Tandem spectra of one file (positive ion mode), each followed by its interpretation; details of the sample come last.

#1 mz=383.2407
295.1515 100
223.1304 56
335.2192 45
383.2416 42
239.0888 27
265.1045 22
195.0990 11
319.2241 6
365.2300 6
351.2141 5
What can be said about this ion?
C19H36NaO6+; most likely C19H36O6 as [M+Na]+. No structure assigned. Retention time: 5.2 min.
Peak formulas, by exact mass: 383.2416 = C19H36NaO6+ (precursor); 365.2300 = C19H34NaO5+; 351.2141 = C18H32NaO5+; 335.2192 = C18H32NaO4+; 319.2241 = C18H32NaO3+; 295.1515 = C14H24NaO5+; 239.0888 = C10H16NaO5+; 223.1304 = C11H20NaO3+; 195.0990 = C9H16NaO3+

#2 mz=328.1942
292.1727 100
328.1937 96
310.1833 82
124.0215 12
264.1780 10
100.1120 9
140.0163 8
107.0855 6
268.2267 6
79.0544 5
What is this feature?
Composition C17H30NO3S+; not identified further. Retention time: 5.2 min.
Peak formulas, by exact mass: 328.1937 = C17H30NO3S+ (precursor); 310.1833 = C17H28NO2S+; 292.1727 = C17H26NOS+; 268.2267 = C16H30NO2+; 264.1780 = C16H26NS+; 140.0163 = C6H6NOS+; 124.0215 = C6H6NS+; 107.0855 = C8H11+; 100.1120 = C6H14N+; 79.0544 = C6H7+

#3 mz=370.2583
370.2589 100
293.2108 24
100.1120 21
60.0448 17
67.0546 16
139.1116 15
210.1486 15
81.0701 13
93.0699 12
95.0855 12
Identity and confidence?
Composition C20H36NO5+; not identified further. Retention time: 5.2 min.
Peak formulas, by exact mass: 370.2589 = C20H36NO5+ (precursor); 293.2108 = C18H29O3+; 210.1486 = C12H20NO2+; 139.1116 = C9H15O+; 100.1120 = C6H14N+; 95.0855 = C7H11+; 93.0699 = C7H9+; 81.0701 = C6H9+; 67.0546 = C5H7+; 60.0448 = C2H6NO+

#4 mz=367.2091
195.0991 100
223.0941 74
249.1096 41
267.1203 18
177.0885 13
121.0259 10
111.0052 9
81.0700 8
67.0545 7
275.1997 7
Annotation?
Composition C18H32NaO6+; not identified further. Retention time: 5.3 min.
Peak formulas, by exact mass: 275.1997 = C18H27O2+; 267.1203 = C12H20NaO5+; 249.1096 = C12H18NaO4+; 223.0941 = C10H16NaO4+; 195.0991 = C9H16NaO3+; 177.0885 = C9H14NaO2+; 121.0259 = C5H6NaO2+; 111.0052 = C3H4NaO3+; 81.0700 = C6H9+; 67.0545 = C5H7+

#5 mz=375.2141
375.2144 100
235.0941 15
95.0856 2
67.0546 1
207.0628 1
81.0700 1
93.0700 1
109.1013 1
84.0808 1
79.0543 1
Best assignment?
C20H32NaO5+; most likely C20H32O5 as [M+Na]+. No structure assigned. Retention time: 5.3 min.
Peak formulas, by exact mass: 375.2144 = C20H32NaO5+ (precursor); 235.0941 = C11H16NaO4+; 207.0628 = C9H12NaO4+; 109.1013 = C8H13+; 95.0856 = C7H11+; 93.0700 = C7H9+; 81.0700 = C6H9+; 79.0543 = C6H7+; 67.0546 = C5H7+
Structure candidates for C20H32O5 [M+Na]+, most likely first: Thromboxane A2, CCCCCC(O)C=CC1OC2CC(O2)C1CC=CCCCC(=O)O: 0.11; CCCCCC=CCC(O)C(O)C=CC1CC=CC(O)CCC(=O)O1 (in silico): 0.03; other: 0.86

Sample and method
Source given for the study: environmental samples
Mass spectrometer: Q Exactive
Study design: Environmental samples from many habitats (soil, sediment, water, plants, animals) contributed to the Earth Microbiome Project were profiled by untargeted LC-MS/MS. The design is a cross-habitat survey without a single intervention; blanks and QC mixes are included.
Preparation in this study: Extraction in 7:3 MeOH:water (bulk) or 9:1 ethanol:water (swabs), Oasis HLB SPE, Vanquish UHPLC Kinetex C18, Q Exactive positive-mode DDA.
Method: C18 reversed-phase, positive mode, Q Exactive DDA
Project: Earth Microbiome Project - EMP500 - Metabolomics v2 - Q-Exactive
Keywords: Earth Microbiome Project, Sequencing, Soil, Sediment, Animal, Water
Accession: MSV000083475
